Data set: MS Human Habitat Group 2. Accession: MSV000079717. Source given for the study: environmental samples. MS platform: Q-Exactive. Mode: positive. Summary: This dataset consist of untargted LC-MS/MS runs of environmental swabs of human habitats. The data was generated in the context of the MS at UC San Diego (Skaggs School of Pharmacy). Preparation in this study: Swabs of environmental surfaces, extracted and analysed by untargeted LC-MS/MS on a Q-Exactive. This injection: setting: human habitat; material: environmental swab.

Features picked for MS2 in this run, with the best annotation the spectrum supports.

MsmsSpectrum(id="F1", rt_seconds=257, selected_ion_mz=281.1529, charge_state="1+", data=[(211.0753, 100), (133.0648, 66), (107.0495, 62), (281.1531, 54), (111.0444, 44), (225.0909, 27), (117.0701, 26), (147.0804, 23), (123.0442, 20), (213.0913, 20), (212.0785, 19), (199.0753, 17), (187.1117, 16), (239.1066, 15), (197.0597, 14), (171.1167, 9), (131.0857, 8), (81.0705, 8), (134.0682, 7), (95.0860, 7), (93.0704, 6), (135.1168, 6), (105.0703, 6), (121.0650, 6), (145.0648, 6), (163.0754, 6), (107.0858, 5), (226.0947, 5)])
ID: Best ion formula, uncertain: C19H21O2+. Confidence 0.85.
Peak assignments: 81.0705 = C6H9+; 93.0704 = C7H9+; 95.0860 = C7H11+; 105.0703 = C8H9+; 107.0495 = C7H7O+; 107.0858 = C8H11+; 111.0444 = C6H7O2+; 117.0701 = C9H9+; 121.0650 = C8H9O+; 123.0442 = C7H7O2+; 131.0857 = C10H11+; 133.0648 = C9H9O+; 135.1168 = C10H15+; 145.0648 = C10H9O+; 147.0804 = C10H11O+; 163.0754 = C10H11O2+; 171.1167 = C13H15+; 187.1117 = C13H15O+ (loss of C6H6O); 197.0597 = C13H9O2+ (loss of C6H12); 199.0753 = C13H11O2+ (loss of C6H10); 211.0753 = C14H11O2+ (loss of C5H10); 213.0913 = C14H13O2+ (loss of C5H8); 225.0909 = C15H13O2+ (loss of C4H8); 239.1066 = C16H15O2+ (loss of C3H6); 281.1531 = C19H21O2+ precursor

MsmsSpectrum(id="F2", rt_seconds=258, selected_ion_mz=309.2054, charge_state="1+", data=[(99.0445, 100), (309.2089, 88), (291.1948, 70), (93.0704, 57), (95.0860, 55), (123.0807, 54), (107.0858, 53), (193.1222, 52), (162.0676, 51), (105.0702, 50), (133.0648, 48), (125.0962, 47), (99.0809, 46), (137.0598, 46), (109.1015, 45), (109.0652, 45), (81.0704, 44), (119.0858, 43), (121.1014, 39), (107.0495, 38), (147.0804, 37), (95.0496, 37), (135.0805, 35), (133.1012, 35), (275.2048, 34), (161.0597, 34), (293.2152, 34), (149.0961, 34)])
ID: No annotation.

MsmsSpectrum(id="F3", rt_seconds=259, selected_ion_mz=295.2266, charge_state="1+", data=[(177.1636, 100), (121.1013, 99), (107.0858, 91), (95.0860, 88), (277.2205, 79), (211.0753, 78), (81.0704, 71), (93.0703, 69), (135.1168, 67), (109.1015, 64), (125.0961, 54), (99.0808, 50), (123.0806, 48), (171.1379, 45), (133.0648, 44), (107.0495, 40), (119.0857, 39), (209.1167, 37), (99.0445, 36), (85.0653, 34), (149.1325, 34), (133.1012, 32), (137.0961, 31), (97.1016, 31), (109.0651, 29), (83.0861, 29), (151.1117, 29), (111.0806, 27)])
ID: C18H31O3+; most likely C18H30O3 as [M+H]+. No structure assigned. Confidence 0.91.
Peak assignments: 81.0704 = C6H9+; 83.0861 = C6H11+; 85.0653 = C5H9O+; 93.0703 = C7H9+; 95.0860 = C7H11+; 97.1016 = C7H13+; 99.0445 = C5H7O2+; 99.0808 = C6H11O+; 107.0495 = C7H7O+; 107.0858 = C8H11+; 109.0651 = C7H9O+; 109.1015 = C8H13+; 111.0806 = C7H11O+; 119.0857 = C9H11+; 133.0648 = C9H9O+; 135.1168 = C10H15+; 137.0961 = C9H13O+; 149.1325 = C11H17+; 151.1117 = C10H15O+; 171.1379 = C10H19O2+; 177.1636 = C13H21+; 209.1167 = C12H17O3+ (loss of C6H14)

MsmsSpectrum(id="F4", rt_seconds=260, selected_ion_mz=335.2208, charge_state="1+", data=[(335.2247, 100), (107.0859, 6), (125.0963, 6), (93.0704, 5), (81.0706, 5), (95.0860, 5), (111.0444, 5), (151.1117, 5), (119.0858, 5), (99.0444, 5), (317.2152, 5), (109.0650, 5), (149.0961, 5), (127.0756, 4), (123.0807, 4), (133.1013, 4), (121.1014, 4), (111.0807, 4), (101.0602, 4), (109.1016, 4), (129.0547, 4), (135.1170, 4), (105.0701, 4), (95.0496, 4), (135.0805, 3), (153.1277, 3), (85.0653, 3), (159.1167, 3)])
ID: No annotation.

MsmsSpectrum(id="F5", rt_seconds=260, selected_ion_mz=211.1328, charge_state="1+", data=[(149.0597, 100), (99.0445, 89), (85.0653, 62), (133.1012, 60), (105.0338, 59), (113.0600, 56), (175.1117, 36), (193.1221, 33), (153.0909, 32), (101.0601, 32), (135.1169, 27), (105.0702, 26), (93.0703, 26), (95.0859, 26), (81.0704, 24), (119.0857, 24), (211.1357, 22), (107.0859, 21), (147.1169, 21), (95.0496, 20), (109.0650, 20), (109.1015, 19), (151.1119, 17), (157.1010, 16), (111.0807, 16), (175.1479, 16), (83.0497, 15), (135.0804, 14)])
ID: Ion formula C12H19O3+; adduct and structure open. Confidence 1.00.
Peak assignments: 81.0704 = C6H9+; 83.0497 = C5H7O+; 85.0653 = C5H9O+; 93.0703 = C7H9+; 95.0496 = C6H7O+; 95.0859 = C7H11+; 99.0445 = C5H7O2+; 101.0601 = C5H9O2+; 105.0338 = C7H5O+; 105.0702 = C8H9+; 107.0859 = C8H11+; 109.0650 = C7H9O+; 109.1015 = C8H13+; 111.0807 = C7H11O+; 113.0600 = C6H9O2+ (loss of C6H10O); 119.0857 = C9H11+ (loss of C3H8O3); 135.1169 = C10H15+ (loss of C2H4O3); 147.1169 = C11H15+ (loss of CH2O2 + H2O); 149.0597 = C9H9O2+ (loss of C3H10O); 151.1119 = C10H15O+ (loss of C2H4O2); 153.0909 = C9H13O2+ (loss of C3H6O); 157.1010 = C12H13+ (loss of 3 H2O); 175.1117 = C12H15O+ (loss of 2 H2O); 193.1221 = C12H17O2+ (loss of H2O)

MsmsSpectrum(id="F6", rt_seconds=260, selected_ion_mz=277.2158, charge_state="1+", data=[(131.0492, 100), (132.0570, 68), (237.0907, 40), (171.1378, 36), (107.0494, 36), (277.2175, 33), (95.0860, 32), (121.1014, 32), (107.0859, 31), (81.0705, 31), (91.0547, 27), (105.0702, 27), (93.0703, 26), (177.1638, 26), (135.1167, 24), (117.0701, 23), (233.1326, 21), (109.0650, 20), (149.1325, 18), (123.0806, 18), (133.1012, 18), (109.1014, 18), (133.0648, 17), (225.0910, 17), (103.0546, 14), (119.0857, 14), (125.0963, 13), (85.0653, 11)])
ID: Ion formula C18H29O2+; adduct and structure open. Confidence 1.00.
Peak assignments: 81.0705 = C6H9+; 85.0653 = C5H9O+; 91.0547 = C7H7+; 93.0703 = C7H9+; 95.0860 = C7H11+; 103.0546 = C8H7+; 105.0702 = C8H9+; 107.0494 = C7H7O+; 107.0859 = C8H11+; 109.0650 = C7H9O+; 109.1014 = C8H13+; 117.0701 = C9H9+; 119.0857 = C9H11+; 131.0492 = C9H7O+; 132.0570 = C9H8O+•; 133.0648 = C9H9O+; 135.1167 = C10H15+; 149.1325 = C11H17+; 171.1378 = C10H19O2+; 177.1638 = C13H21+; 277.2175 = C18H29O2+ precursor

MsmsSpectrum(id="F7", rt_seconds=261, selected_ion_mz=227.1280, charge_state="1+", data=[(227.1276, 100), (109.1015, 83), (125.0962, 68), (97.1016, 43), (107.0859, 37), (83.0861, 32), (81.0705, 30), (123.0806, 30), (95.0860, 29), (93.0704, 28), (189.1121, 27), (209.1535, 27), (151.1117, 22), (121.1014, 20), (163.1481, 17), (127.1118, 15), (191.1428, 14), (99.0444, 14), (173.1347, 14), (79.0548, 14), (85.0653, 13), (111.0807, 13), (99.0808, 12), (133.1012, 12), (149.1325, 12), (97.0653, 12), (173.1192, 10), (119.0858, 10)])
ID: Ion formula C12H19O4+; adduct and structure open. Confidence 0.99.
Peak assignments: 79.0548 = C6H7+; 81.0705 = C6H9+; 83.0861 = C6H11+; 85.0653 = C5H9O+; 93.0704 = C7H9+; 95.0860 = C7H11+; 97.0653 = C6H9O+; 97.1016 = C7H13+; 99.0444 = C5H7O2+; 99.0808 = C6H11O+; 107.0859 = C8H11+; 109.1015 = C8H13+; 111.0807 = C7H11O+; 119.0858 = C9H11+; 127.1118 = C8H15O+; 149.1325 = C11H17+ (loss of CH2O4); 151.1117 = C10H15O+ (loss of C2H4O3); 189.1121 = C9H17O4+ (loss of C3H2); 227.1276 = C12H19O4+ precursor

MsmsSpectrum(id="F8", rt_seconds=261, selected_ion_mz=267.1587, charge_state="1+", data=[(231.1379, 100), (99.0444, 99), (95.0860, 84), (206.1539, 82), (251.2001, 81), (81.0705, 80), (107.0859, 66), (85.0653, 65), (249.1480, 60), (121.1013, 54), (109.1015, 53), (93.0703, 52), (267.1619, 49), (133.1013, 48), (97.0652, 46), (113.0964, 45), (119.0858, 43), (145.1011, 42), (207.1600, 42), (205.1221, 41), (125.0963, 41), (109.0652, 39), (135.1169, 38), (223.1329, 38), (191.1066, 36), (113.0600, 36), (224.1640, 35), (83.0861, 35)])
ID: Best ion formula, uncertain: C15H23O4+. Confidence 0.64.
Peak assignments: 81.0705 = C6H9+; 83.0861 = C6H11+; 85.0653 = C5H9O+; 93.0703 = C7H9+; 95.0860 = C7H11+; 97.0652 = C6H9O+; 99.0444 = C5H7O2+; 107.0859 = C8H11+; 109.0652 = C7H9O+; 109.1015 = C8H13+; 113.0600 = C6H9O2+; 113.0964 = C7H13O+; 119.0858 = C9H11+; 135.1169 = C10H15+; 145.1011 = C11H13+; 191.1066 = C12H15O2+ (loss of C3H8O2); 205.1221 = C13H17O2+ (loss of C2H6O2); 223.1329 = C13H19O3+ (loss of C2H4O); 231.1379 = C15H19O2+ (loss of 2 H2O); 249.1480 = C15H21O3+ (loss of H2O); 267.1619 = C15H23O4+ precursor

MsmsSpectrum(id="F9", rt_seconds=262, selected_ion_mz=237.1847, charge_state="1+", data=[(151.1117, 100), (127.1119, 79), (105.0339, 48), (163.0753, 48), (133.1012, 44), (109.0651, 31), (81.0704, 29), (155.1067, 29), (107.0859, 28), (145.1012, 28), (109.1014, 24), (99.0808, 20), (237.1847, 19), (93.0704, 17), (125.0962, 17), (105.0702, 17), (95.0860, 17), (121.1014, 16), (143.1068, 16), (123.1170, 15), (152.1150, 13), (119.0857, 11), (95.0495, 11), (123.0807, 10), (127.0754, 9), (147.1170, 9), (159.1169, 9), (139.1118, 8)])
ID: Ion formula C15H25O2+; adduct and structure open. Confidence 1.00.
Peak assignments: 81.0704 = C6H9+; 93.0704 = C7H9+; 95.0495 = C6H7O+; 95.0860 = C7H11+; 99.0808 = C6H11O+; 105.0339 = C7H5O+; 105.0702 = C8H9+; 107.0859 = C8H11+; 109.0651 = C7H9O+; 109.1014 = C8H13+; 119.0857 = C9H11+; 123.1170 = C9H15+; 127.0754 = C7H11O2+; 127.1119 = C8H15O+; 139.1118 = C9H15O+ (loss of C6H10O); 143.1068 = C8H15O2+ (loss of C7H10); 147.1170 = C11H15+ (loss of C4H10O2); 151.1117 = C10H15O+ (loss of C5H10O); 155.1067 = C9H15O2+ (loss of C6H10); 159.1169 = C12H15+ (loss of C3H10O2); 237.1847 = C15H25O2+ precursor

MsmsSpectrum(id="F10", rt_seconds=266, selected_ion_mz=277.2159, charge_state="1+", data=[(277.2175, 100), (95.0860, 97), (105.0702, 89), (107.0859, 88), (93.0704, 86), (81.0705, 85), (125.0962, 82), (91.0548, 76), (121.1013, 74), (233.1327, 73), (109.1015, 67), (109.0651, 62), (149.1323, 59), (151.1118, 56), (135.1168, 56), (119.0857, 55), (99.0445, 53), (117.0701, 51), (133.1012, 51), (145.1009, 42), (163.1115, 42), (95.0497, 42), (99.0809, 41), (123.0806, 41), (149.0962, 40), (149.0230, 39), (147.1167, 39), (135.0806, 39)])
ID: Ion formula C18H29O2+; adduct and structure open. Confidence 1.00.
Peak assignments: 81.0705 = C6H9+; 91.0548 = C7H7+; 93.0704 = C7H9+; 95.0497 = C6H7O+; 95.0860 = C7H11+; 99.0445 = C5H7O2+; 99.0809 = C6H11O+; 105.0702 = C8H9+; 107.0859 = C8H11+; 109.0651 = C7H9O+; 109.1015 = C8H13+; 117.0701 = C9H9+; 119.0857 = C9H11+; 135.1168 = C10H15+; 145.1009 = C11H13+; 147.1167 = C11H15+; 149.1323 = C11H17+; 151.1118 = C10H15O+; 163.1115 = C11H15O+; 277.2175 = C18H29O2+ precursor

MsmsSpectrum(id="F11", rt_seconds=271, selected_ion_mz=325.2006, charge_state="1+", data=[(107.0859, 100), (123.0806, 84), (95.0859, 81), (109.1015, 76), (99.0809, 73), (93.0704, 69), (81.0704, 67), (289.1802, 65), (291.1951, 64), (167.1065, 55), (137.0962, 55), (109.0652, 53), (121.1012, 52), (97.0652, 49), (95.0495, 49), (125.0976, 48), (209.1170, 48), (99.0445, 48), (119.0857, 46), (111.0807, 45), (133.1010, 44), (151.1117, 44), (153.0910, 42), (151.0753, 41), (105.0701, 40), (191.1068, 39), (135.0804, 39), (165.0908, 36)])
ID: Ion formula C18H29O5+; adduct and structure open. Confidence 1.00.
Peak assignments: 81.0704 = C6H9+; 93.0704 = C7H9+; 95.0495 = C6H7O+; 95.0859 = C7H11+; 97.0652 = C6H9O+; 99.0445 = C5H7O2+; 99.0809 = C6H11O+; 105.0701 = C8H9+; 107.0859 = C8H11+; 109.0652 = C7H9O+; 109.1015 = C8H13+; 111.0807 = C7H11O+; 119.0857 = C9H11+; 137.0962 = C9H13O+; 151.0753 = C9H11O2+; 151.1117 = C10H15O+; 153.0910 = C9H13O2+; 165.0908 = C10H13O2+; 167.1065 = C10H15O2+; 191.1068 = C12H15O2+; 209.1170 = C12H17O3+; 289.1802 = C18H25O3+ (loss of 2 H2O)

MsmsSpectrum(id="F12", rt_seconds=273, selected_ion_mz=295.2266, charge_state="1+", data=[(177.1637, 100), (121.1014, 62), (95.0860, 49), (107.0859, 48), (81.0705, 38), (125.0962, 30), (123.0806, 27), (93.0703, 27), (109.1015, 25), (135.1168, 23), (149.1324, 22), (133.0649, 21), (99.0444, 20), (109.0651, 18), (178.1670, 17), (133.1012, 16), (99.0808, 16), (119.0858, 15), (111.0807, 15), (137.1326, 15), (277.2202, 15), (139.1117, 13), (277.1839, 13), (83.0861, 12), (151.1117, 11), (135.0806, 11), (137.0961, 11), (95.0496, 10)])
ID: C18H31O3+; most likely C18H30O3 as [M+H]+. No structure assigned. Confidence 0.94.
Peak assignments: 81.0705 = C6H9+; 83.0861 = C6H11+; 93.0703 = C7H9+; 95.0496 = C6H7O+; 95.0860 = C7H11+; 99.0444 = C5H7O2+; 99.0808 = C6H11O+; 107.0859 = C8H11+; 109.0651 = C7H9O+; 109.1015 = C8H13+; 111.0807 = C7H11O+; 119.0858 = C9H11+; 133.0649 = C9H9O+; 135.1168 = C10H15+; 137.0961 = C9H13O+; 137.1326 = C10H17+; 139.1117 = C9H15O+; 149.1324 = C11H17+; 151.1117 = C10H15O+; 177.1637 = C13H21+

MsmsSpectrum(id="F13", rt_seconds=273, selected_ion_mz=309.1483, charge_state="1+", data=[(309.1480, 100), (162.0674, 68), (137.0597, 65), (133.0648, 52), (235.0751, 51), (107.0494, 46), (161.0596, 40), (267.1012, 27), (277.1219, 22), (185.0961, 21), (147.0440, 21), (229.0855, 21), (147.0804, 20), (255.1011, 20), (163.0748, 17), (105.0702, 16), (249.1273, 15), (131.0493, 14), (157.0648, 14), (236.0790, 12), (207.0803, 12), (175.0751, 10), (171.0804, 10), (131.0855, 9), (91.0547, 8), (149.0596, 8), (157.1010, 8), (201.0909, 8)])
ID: Ion formula C20H21O3+; adduct and structure open. Confidence 0.98.
Peak assignments: 91.0547 = C7H7+; 105.0702 = C8H9+; 107.0494 = C7H7O+; 131.0493 = C9H7O+; 131.0855 = C10H11+; 133.0648 = C9H9O+; 137.0597 = C8H9O2+; 147.0440 = C9H7O2+; 147.0804 = C10H11O+; 149.0596 = C9H9O2+; 157.0648 = C11H9O+; 157.1010 = C12H13+; 161.0596 = C10H9O2+; 162.0674 = C10H10O2+•; 163.0748 = C10H11O2+; 171.0804 = C12H11O+; 175.0751 = C11H11O2+; 185.0961 = C13H13O+; 201.0909 = C13H13O2+; 207.0803 = C15H11O+; 229.0855 = C14H13O3+ (loss of C6H8); 235.0751 = C16H11O2+ (loss of C4H10O); 249.1273 = C18H17O+ (loss of C2H4O2); 255.1011 = C16H15O3+ (loss of C4H6); 267.1012 = C17H15O3+ (loss of C3H6); 277.1219 = C19H17O2+ (loss of CH4O); 309.1480 = C20H21O3+ precursor

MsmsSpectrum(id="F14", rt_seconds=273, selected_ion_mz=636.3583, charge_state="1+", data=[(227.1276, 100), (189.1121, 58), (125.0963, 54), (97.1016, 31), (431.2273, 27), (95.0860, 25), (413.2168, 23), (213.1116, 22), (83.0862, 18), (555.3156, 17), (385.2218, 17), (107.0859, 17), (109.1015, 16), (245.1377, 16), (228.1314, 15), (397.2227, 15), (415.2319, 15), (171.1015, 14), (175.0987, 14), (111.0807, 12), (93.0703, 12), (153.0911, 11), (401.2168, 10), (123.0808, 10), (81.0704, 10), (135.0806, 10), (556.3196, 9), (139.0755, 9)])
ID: C30H54NO13+; most likely C30H50O13 as [M+NH4]+. No structure assigned. Confidence 0.96.
Peak assignments: 81.0704 = C6H9+; 83.0862 = C6H11+; 93.0703 = C7H9+; 95.0860 = C7H11+; 97.1016 = C7H13+; 107.0859 = C8H11+; 109.1015 = C8H13+; 111.0807 = C7H11O+; 139.0755 = C8H11O2+; 153.0911 = C9H13O2+; 171.1015 = C9H15O3+; 175.0987 = C11H13NO+•; 189.1121 = C9H17O4+; 213.1116 = C11H17O4+; 227.1276 = C12H19O4+; 245.1377 = C12H21O5+; 385.2218 = C20H33O7+; 397.2227 = C21H33O7+; 401.2168 = C20H33O8+; 413.2168 = C21H33O8+; 415.2319 = C21H35O8+; 431.2273 = C21H35O9+; 555.3156 = C29H47O10+ (loss of CH7NO3)

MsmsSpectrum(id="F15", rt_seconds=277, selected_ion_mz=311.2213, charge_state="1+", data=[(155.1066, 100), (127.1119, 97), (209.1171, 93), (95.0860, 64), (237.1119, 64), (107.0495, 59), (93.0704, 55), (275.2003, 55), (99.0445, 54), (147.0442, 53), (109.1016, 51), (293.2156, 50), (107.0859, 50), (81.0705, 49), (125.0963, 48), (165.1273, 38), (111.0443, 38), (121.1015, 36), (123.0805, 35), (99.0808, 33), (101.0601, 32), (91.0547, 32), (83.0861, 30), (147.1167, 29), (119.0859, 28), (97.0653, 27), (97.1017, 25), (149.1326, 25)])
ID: Ion formula C18H31O4+; adduct and structure open. Confidence 1.00.
Peak assignments: 81.0705 = C6H9+; 83.0861 = C6H11+; 91.0547 = C7H7+; 93.0704 = C7H9+; 95.0860 = C7H11+; 97.0653 = C6H9O+; 97.1017 = C7H13+; 99.0445 = C5H7O2+; 99.0808 = C6H11O+; 101.0601 = C5H9O2+; 107.0495 = C7H7O+; 107.0859 = C8H11+; 109.1016 = C8H13+; 111.0443 = C6H7O2+; 119.0859 = C9H11+; 127.1119 = C8H15O+; 147.0442 = C9H7O2+; 147.1167 = C11H15+; 149.1326 = C11H17+; 155.1066 = C9H15O2+; 165.1273 = C11H17O+; 209.1171 = C12H17O3+; 275.2003 = C18H27O2+ (loss of 2 H2O)

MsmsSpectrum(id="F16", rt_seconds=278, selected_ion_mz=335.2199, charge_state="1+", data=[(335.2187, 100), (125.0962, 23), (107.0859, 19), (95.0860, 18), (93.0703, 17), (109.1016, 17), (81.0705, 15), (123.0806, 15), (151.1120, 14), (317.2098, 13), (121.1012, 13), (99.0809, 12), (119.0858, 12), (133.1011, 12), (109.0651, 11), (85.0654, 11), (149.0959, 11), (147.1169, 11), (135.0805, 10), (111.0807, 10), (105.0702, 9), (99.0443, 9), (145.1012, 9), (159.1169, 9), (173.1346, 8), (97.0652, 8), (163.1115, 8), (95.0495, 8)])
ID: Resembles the [M+H-H2O]+ spectrum of FA 18:3;O2 (m/z 293.2111); the precursor differs by +C2H2O. 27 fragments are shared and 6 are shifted. That gives C20H31O4+. The link is tentative.
Peak assignments: 81.0705 = C6H9+; 85.0654 = C5H9O+; 93.0703 = C7H9+; 95.0495 = C6H7O+; 95.0860 = C7H11+; 97.0652 = C6H9O+; 99.0443 = C5H7O2+; 105.0702 = C8H9+; 107.0859 = C8H11+; 109.0651 = C7H9O+; 109.1016 = C8H13+; 111.0807 = C7H11O+; 119.0858 = C9H11+; 145.1012 = C11H13+; 147.1169 = C11H15+; 151.1120 = C10H15O+; 159.1169 = C12H15+; 163.1115 = C11H15O+; 335.2187 = C20H31O4+ precursor

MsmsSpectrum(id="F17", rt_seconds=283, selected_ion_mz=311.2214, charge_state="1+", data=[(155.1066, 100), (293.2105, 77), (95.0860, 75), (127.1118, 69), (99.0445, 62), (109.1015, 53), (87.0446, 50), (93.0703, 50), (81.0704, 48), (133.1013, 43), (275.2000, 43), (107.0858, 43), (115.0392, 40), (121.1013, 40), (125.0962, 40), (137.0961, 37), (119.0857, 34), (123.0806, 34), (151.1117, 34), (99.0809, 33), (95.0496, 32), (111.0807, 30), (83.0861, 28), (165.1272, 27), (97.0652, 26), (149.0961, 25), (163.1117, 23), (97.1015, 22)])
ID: Ion formula C18H31O4+; adduct and structure open. Confidence 1.00.
Peak assignments: 81.0704 = C6H9+; 83.0861 = C6H11+; 87.0446 = C4H7O2+; 93.0703 = C7H9+; 95.0496 = C6H7O+; 95.0860 = C7H11+; 97.0652 = C6H9O+; 97.1015 = C7H13+; 99.0445 = C5H7O2+; 99.0809 = C6H11O+; 107.0858 = C8H11+; 109.1015 = C8H13+; 111.0807 = C7H11O+; 115.0392 = C5H7O3+; 119.0857 = C9H11+; 127.1118 = C8H15O+; 137.0961 = C9H13O+; 151.1117 = C10H15O+; 155.1066 = C9H15O2+; 163.1117 = C11H15O+; 165.1272 = C11H17O+; 275.2000 = C18H27O2+ (loss of 2 H2O); 293.2105 = C18H29O3+ (loss of H2O)

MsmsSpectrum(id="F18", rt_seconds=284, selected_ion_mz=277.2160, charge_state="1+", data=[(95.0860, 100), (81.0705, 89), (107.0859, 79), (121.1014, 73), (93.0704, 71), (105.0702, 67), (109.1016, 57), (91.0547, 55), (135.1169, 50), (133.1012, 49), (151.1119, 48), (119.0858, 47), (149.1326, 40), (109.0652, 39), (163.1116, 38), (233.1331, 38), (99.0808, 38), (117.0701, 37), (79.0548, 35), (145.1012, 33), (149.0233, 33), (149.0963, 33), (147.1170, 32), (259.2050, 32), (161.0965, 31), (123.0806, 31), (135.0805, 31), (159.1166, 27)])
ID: Level 3: C18H28O2 | [M+H]+ | FA 18:4 or isomer. Belongs to fatty acid.
Peak assignments: 79.0548 = C6H7+; 81.0705 = C6H9+; 91.0547 = C7H7+; 93.0704 = C7H9+; 95.0860 = C7H11+; 99.0808 = C6H11O+; 105.0702 = C8H9+; 107.0859 = C8H11+; 109.0652 = C7H9O+; 109.1016 = C8H13+; 117.0701 = C9H9+; 119.0858 = C9H11+; 135.1169 = C10H15+; 145.1012 = C11H13+; 147.1170 = C11H15+; 149.1326 = C11H17+; 151.1119 = C10H15O+; 159.1166 = C12H15+; 163.1116 = C11H15O+; 259.2050 = C18H27O+ (loss of H2O)

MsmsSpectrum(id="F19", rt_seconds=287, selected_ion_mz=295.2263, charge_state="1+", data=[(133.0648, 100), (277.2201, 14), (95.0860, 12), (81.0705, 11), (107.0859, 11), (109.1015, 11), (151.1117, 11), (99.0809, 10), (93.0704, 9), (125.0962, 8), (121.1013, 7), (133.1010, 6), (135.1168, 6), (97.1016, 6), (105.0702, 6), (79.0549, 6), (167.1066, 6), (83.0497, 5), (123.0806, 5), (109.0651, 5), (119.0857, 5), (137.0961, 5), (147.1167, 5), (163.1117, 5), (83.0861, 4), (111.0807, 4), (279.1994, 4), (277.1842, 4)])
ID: C18H31O3+; most likely C18H30O3 as [M+H]+. No structure assigned. Confidence 0.92.
Peak assignments: 79.0549 = C6H7+; 81.0705 = C6H9+; 83.0497 = C5H7O+; 83.0861 = C6H11+; 93.0704 = C7H9+; 95.0860 = C7H11+; 97.1016 = C7H13+; 99.0809 = C6H11O+; 105.0702 = C8H9+; 107.0859 = C8H11+; 109.0651 = C7H9O+; 109.1015 = C8H13+; 111.0807 = C7H11O+; 119.0857 = C9H11+; 133.0648 = C9H9O+; 135.1168 = C10H15+; 137.0961 = C9H13O+; 147.1167 = C11H15+; 151.1117 = C10H15O+; 163.1117 = C11H15O+; 167.1066 = C10H15O2+

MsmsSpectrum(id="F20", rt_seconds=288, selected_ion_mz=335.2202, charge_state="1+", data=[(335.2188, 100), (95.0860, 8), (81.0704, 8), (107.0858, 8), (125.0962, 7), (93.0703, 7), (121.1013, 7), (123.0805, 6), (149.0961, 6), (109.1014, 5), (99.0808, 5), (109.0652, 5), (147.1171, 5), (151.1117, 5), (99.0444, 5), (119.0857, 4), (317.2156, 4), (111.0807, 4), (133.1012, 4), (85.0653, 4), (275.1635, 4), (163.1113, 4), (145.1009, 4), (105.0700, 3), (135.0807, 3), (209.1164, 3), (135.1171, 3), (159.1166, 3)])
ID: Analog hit: FA 18:3;O2 | [M+H-H2O]+ | delta +42.0106 | +C2H2O. (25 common, 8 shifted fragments) That gives C20H31O4+. The formula is firmer than the structure.
Peak assignments: 81.0704 = C6H9+; 85.0653 = C5H9O+; 93.0703 = C7H9+; 95.0860 = C7H11+; 99.0444 = C5H7O2+; 105.0700 = C8H9+; 107.0858 = C8H11+; 109.0652 = C7H9O+; 109.1014 = C8H13+; 111.0807 = C7H11O+; 119.0857 = C9H11+; 135.1171 = C10H15+; 145.1009 = C11H13+; 147.1171 = C11H15+; 151.1117 = C10H15O+; 159.1166 = C12H15+; 163.1113 = C11H15O+; 335.2188 = C20H31O4+ precursor
